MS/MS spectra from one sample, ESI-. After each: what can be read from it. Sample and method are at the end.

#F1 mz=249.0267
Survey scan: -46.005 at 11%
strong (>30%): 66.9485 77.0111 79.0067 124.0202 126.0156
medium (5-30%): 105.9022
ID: No confident match or formula. Retention time: 768 s. Energy setting: 77.

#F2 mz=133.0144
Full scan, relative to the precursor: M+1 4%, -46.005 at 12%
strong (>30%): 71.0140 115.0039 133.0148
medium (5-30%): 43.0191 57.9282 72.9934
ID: The ion is C4H5O5-. Confidence 1.00. Retention time: 782 s. Energy setting: 77.
Peak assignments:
43.0191 C2H3O- loss of C2H2O4
71.0140 C3H3O2- loss of CH2O3
72.9934 C2HO3- loss of C2H4O2
115.0039 C4H3O4- loss of H2O
133.0148 C4H5O5- precursor

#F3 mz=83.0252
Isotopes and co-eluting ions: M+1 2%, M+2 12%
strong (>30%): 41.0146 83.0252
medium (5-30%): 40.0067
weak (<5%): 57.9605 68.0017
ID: Likely formula C3H4N2O ([M-H]-, ion C3H3N2O-). Confidence 0.99. Retention time: 777 s. Energy setting: 77.
Possible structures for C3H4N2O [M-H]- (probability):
N-cyanoacetamide, CC(=O)NC#N 43%
other 57%
Peak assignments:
68.0017 C2N2O-•
83.0252 C3H3N2O- precursor

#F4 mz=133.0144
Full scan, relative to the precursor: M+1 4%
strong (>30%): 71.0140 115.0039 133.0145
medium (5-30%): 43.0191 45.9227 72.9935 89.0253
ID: [M-H]-, C4H6O5, O=C(O)CC(O)C(=O)O, Malic acid [level 2]. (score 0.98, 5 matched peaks). Retention time: 786 s. Energy setting: 77.
Peak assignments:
43.0191 C2H3O- loss of C2H2O4
71.0140 C3H3O2- loss of CH2O3
72.9935 C2HO3- loss of C2H4O2
89.0253 C3H5O3- loss of CO2
115.0039 C4H3O4- loss of H2O
133.0145 C4H5O5- precursor

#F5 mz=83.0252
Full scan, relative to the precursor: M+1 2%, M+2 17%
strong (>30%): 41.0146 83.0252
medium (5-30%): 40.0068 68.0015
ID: Likely formula C3H4N2O ([M-H]-, ion C3H3N2O-). Confidence 0.99. Retention time: 791 s. Energy setting: 77.
Possible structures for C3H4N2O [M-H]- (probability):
N-cyanoacetamide, CC(=O)NC#N 43%
other 57%
Peak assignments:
68.0015 C2N2O-•
83.0252 C3H3N2O- precursor

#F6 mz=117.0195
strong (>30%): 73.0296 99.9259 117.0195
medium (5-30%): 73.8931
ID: The ion is C4H5O4-. Confidence 1.00. Retention time: 784 s. Energy setting: 77.
Peak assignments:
73.0296 C3H5O2- loss of CO2
117.0195 C4H5O4- precursor

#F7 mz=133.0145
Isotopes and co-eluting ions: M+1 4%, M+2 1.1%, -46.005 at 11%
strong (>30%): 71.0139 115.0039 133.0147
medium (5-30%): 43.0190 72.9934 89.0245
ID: [M-H]- of Malic acid (C4H6O5); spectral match. C(=O)(O)CC(O)C(=O)O. Belongs to Organic acids and derivatives / Hydroxy acids and derivatives. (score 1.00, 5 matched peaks). Retention time: 794 s. Energy setting: 77.
Peak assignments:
43.0190 C2H3O- loss of C2H2O4
71.0139 C3H3O2- loss of CH2O3
72.9934 C2HO3- loss of C2H4O2
89.0245 C3H5O3- loss of CO2
115.0039 C4H3O4- loss of H2O
133.0147 C4H5O5- precursor

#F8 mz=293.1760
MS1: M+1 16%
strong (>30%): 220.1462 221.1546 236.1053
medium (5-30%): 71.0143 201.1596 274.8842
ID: No confident match or formula. Retention time: 784 s. Energy setting: 77.

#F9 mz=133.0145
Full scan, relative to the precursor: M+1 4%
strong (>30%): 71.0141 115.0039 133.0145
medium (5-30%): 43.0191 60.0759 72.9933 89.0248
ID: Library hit: Malic acid; C4H6O5; [M-H]-; OC(=O)CC(O)C(=O)O. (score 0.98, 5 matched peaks). Retention time: 779 s. Energy setting: 77.
Peak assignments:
43.0191 C2H3O- loss of C2H2O4
71.0141 C3H3O2- loss of CH2O3
72.9933 C2HO3- loss of C2H4O2
89.0248 C3H5O3- loss of CO2
115.0039 C4H3O4- loss of H2O
133.0145 C4H5O5- precursor

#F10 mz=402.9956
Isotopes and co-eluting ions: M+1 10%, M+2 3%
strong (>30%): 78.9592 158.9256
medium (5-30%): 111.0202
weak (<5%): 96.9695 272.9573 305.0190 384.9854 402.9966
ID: Uridine 5'-diphosphate, C9H14N2O12P2, [M-H]-, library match (level 2). SMILES C(OP(=O)(O)OP(=O)(O)O)C1OC(n2ccc(=O)[nH]c2=O)C(O)C1O A positional isomer or stereoisomer could give the same spectrum. (Nucleosides, nucleotides, and analogues > Pyrimidine nucleotides). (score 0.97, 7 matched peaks). Retention time: 797 s. Energy setting: 77.
Peak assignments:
78.9592 O3P- metaphosphate
96.9695 H2O4P- dihydrogen phosphate
111.0202 C4H3N2O2- from *n1ccc(=O)[nH]c1=O
272.9573 C5H7O9P2- loss of C4H6N2O3
305.0190 C9H10N2O8P- from *P(=O)(O)OCC1OC(n2ccc(=O)[nH]c2=O)C(O)C1O
384.9854 C9H11N2O11P2- loss of H2O
402.9966 C9H13N2O12P2- precursor

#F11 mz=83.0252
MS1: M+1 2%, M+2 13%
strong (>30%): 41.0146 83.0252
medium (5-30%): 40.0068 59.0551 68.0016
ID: Likely formula C3H4N2O ([M-H]-, ion C3H3N2O-). Confidence 0.99. Retention time: 798 s. Energy setting: 77.
Possible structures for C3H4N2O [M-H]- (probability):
N-cyanoacetamide, CC(=O)NC#N 43%
other 57%
Peak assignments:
68.0016 C2N2O-•
83.0252 C3H3N2O- precursor

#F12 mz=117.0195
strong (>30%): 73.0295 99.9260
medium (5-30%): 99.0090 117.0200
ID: The ion is C4H5O4-. Confidence 1.00. Retention time: 777 s. Energy setting: 77.
Peak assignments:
73.0295 C3H5O2- loss of CO2
99.0090 C4H3O3- loss of H2O
117.0200 C4H5O4- precursor

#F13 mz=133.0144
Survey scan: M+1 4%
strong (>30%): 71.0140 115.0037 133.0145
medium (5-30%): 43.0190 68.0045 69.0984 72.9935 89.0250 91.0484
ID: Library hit: Malic acid; C4H6O5; [M-H]-; O=C(O)CC(O)C(=O)O. Stereochemistry is not determined. (Organic acids and derivatives > Hydroxy acids and derivatives). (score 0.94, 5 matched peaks). Retention time: 775 s. Energy setting: 77.
Peak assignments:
43.0190 C2H3O- loss of C2H2O4
71.0140 C3H3O2- loss of CH2O3
72.9935 C2HO3- loss of C2H4O2
89.0250 C3H5O3- loss of CO2
115.0037 C4H3O4- loss of H2O
133.0145 C4H5O5- precursor

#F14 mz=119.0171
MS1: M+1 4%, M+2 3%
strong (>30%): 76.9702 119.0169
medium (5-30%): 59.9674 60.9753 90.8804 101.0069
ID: Best ion formula, uncertain: C4H7O2S-. Confidence 0.51. Retention time: 772 s. Energy setting: 77.
Peak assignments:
60.9753 CHOS- loss of C3H6O
76.9702 CHO2S- loss of C3H6
101.0069 C4H5OS- loss of H2O
119.0169 C4H7O2S- precursor

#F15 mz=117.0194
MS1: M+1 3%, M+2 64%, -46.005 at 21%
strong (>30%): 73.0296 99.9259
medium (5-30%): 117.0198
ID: The ion is C4H5O4-. Confidence 1.00. Retention time: 773 s. Energy setting: 77.
Peak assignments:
73.0296 C3H5O2- loss of CO2
117.0198 C4H5O4- precursor

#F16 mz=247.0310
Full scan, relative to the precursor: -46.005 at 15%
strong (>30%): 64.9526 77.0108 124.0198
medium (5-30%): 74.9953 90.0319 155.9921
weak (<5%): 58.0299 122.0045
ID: Not annotated. Retention time: 778 s. Energy setting: 77.

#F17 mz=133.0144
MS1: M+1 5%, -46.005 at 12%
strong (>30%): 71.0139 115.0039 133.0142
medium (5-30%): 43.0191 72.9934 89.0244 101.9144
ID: Level 2: Malic acid | C4H6O5 | [M-H]- | O=C(O)CC(O)C(=O)O No standard was run, so an isomer is possible. (Hydroxy acids and derivatives). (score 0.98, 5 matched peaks). Retention time: 771 s. Energy setting: 77.
Peak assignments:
43.0191 C2H3O- loss of C2H2O4
71.0139 C3H3O2- loss of CH2O3
72.9934 C2HO3- loss of C2H4O2
89.0244 C3H5O3- loss of CO2
115.0039 C4H3O4- loss of H2O
133.0142 C4H5O5- precursor

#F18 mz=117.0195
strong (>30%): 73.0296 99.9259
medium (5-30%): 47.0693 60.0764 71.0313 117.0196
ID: The ion is C4H5O4-. Confidence 0.99. Retention time: 788 s. Energy setting: 77.
Peak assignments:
73.0296 C3H5O2- loss of CO2
117.0196 C4H5O4- precursor

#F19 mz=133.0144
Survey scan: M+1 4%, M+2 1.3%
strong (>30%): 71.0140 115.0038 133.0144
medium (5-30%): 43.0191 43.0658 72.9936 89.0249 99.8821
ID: [M-H]-, C4H6O5, O=C(O)CC(O)C(=O)O, Malic acid [level 2]. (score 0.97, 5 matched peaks). Retention time: 801 s. Energy setting: 77.
Peak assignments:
43.0191 C2H3O- loss of C2H2O4
71.0140 C3H3O2- loss of CH2O3
72.9936 C2HO3- loss of C2H4O2
89.0249 C3H5O3- loss of CO2
115.0038 C4H3O4- loss of H2O
133.0144 C4H5O5- precursor

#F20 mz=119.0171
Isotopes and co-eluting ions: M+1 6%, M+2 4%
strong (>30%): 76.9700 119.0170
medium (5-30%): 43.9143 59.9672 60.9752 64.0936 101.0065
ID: Best ion formula, uncertain: C4H7O2S-. Likely class: Sulfonyls. Confidence 0.51. Retention time: 768 s. Energy setting: 77.
Peak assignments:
60.9752 CHOS- loss of C3H6O
76.9700 CHO2S- loss of C3H6
101.0065 C4H5OS- loss of H2O
119.0170 C4H7O2S- precursor

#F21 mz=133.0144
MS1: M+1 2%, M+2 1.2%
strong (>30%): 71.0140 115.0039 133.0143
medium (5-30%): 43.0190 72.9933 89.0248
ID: [M-H]-, C4H6O5, O=C(O)CC(O)C(=O)O, Malic acid [level 2] Stereochemistry is not determined. (Hydroxy acids and derivatives). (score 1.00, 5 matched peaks). Retention time: 797 s. Energy setting: 77.
Peak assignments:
43.0190 C2H3O- loss of C2H2O4
71.0140 C3H3O2- loss of CH2O3
72.9933 C2HO3- loss of C2H4O2
89.0248 C3H5O3- loss of CO2
115.0039 C4H3O4- loss of H2O
133.0143 C4H5O5- precursor

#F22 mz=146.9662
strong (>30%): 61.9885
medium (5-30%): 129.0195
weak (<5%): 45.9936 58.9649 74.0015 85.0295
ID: No annotation. Retention time: 791 s. Energy setting: 77.

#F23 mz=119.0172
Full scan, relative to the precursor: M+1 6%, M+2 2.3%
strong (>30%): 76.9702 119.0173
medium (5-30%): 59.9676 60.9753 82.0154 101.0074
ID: Best ion formula, uncertain: C4H7O2S-. Likely class: Sulfonyls. Confidence 0.51. Retention time: 783 s. Energy setting: 77.
Peak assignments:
60.9753 CHOS- loss of C3H6O
76.9702 CHO2S- loss of C3H6
101.0074 C4H5OS- loss of H2O
119.0173 C4H7O2S- precursor

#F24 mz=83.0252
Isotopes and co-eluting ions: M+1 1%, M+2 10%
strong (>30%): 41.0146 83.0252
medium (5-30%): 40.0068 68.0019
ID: Likely formula C3H4N2O ([M-H]-, ion C3H3N2O-). Confidence 0.99. Retention time: 794 s. Energy setting: 77.
Possible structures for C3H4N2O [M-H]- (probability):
N-cyanoacetamide, CC(=O)NC#N 43%
other 57%
Peak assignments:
68.0019 C2N2O-•
83.0252 C3H3N2O- precursor

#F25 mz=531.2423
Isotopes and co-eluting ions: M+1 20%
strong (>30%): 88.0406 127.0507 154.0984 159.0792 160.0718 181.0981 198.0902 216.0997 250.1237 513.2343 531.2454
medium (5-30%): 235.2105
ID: Likely formula C21H36N6O10 ([M-H]-, ion C21H35N6O10-). Likely class: Carboxylic acids and derivatives. Confidence 0.92. Retention time: 799 s. Energy setting: 77.
Possible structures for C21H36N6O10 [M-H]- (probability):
CC(N)C(=O)NC(CCC(=O)NC(CCCC(N)C(=O)O)C(=O)NC(C)C(=O)NC(C)C(=O)O)C(=O)O 18%
other 82%
Peak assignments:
88.0406 C3H6NO2-
127.0507 C5H7N2O2-
154.0984 C7H12N3O-
181.0981 C9H13N2O2-
198.0902 C10H14O4-•
216.0997 C8H14N3O4-
250.1237 C17H16NO-
531.2454 C21H35N6O10- precursor

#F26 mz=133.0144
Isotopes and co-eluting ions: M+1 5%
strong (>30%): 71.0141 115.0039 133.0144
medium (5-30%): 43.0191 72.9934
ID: The ion is C4H5O5-. Likely class: Hydroxy acids and derivatives. Confidence 1.00. Retention time: 790 s. Energy setting: 77.
Peak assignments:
43.0191 C2H3O- loss of C2H2O4
71.0141 C3H3O2- loss of CH2O3
72.9934 C2HO3- loss of C2H4O2
115.0039 C4H3O4- loss of H2O
133.0144 C4H5O5- precursor

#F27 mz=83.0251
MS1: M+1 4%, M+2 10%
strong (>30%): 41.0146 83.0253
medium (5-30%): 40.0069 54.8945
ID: The ion is C3H3N2O-. Confidence 1.00. Retention time: 773 s. Energy setting: 77.
Possible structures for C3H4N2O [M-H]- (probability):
1,3-Dihydroimidazol-2-one, O=c1[nH]cc[nH]1 28%
Cyanoacetamide, N#CCC(N)=O 5%
4H-1,3-oxazol-5-imine, N=C1CN=CO1 5%
other 62%

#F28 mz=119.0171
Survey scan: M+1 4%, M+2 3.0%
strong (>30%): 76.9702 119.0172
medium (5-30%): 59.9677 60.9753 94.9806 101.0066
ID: Best ion formula, uncertain: C4H7O2S-. Likely class: Sulfonyls. Confidence 0.51. Retention time: 787 s. Energy setting: 77.
Peak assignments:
60.9753 CHOS- loss of C3H6O
76.9702 CHO2S- loss of C3H6
101.0066 C4H5OS- loss of H2O
119.0172 C4H7O2S- precursor

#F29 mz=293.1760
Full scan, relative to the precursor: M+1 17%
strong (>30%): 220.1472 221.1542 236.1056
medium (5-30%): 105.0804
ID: Likely formula C17H26O4 ([M-H]-, ion C17H25O4-). Confidence 0.97. Retention time: 769 s. Energy setting: 77.
Possible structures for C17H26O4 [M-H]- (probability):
CC(C)(C)C1=CC(O)(CCC(=O)O)C=C(C(C)(C)C)C1=O 36%
CCOC(=O)C1=CC(O)(C(C)(C)C)C(=O)C(C(C)(C)C)=C1 4%
(3,5-ditert-butyl-4-hydroxyphenyl) 3-hydroxypropanoate, CC(C)(C)c1cc(OC(=O)CCO)cc(C(C)(C)C)c1O 4%
other 56%
Peak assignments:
220.1472 C14H20O2-•
221.1542 C14H21O2- loss of C3H4O2
236.1056 C13H16O4-•

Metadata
Instrument: Thermo Orbitrap Exploris 240
Run type: pooled QC
This injection: material: Bacterial cells
Data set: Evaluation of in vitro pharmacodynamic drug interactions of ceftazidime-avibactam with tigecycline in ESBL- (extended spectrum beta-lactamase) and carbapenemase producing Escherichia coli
